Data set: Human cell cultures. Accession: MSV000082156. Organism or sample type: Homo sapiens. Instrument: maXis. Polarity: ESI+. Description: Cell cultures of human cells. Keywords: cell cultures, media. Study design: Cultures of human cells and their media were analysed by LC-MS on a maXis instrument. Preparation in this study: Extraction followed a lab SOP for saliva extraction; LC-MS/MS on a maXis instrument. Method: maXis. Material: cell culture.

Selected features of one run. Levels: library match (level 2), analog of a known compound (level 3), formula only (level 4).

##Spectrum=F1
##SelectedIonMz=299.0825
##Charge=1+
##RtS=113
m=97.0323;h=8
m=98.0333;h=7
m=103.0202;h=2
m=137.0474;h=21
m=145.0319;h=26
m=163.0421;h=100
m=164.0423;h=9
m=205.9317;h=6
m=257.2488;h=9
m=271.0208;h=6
[M+H]+ of 5'-Methylthioinosine (C11H14N4O4S); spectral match. CSCC1OC(n2cnc3c(=O)nc[nH]c32)C(O)C1O. Belongs to Nucleosides, nucleotides, and analogues / 5-deoxyribonucleosides.
Fragment ions: 137.0474: C5H5N4O+ (C6H10O3S lost) | 145.0319: C6H9O2S+ (C5H6N4O2 lost) | 163.0421: C6H11O3S+ (C5H4N4O lost)

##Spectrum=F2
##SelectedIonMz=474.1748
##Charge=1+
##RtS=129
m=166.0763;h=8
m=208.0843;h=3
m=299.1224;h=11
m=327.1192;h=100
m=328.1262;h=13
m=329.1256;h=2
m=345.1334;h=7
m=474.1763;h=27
[M+H]+, C20H23N7O7, N=c1nc(O)c2c([nH]1)NCC(CNc1ccc(C(=O)NC(CCC(=O)O)C(=O)O)cc1)N2C=O, Folinic acid [level 2]. (Organoheterocyclic compounds > Pteridines and derivatives).
Fragment ions: 299.1224: C13H19N2O6+ (C7H5N5O lost) | 328.1262: C12H18N5O6+ (C8H6N2O lost) | 345.1334: C15H17N6O4+ (C5H7NO3 lost) | 474.1763: C20H24N7O7+ (precursor)

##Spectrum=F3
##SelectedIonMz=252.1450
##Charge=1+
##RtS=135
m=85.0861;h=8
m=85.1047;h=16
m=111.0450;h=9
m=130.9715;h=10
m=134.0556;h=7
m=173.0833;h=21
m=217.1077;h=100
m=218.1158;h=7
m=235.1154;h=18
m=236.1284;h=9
Ion formula C10H22NO6+; adduct and structure open. This ion alone may not settle the call. (p = 0.96).
Fragment ions: 111.0450: C6H7O2+ (C4H15NO4 lost) | 173.0833: C8H13O4+ (C2H9NO2 lost) | 217.1077: C10H17O5+ (H2O + NH3 lost)
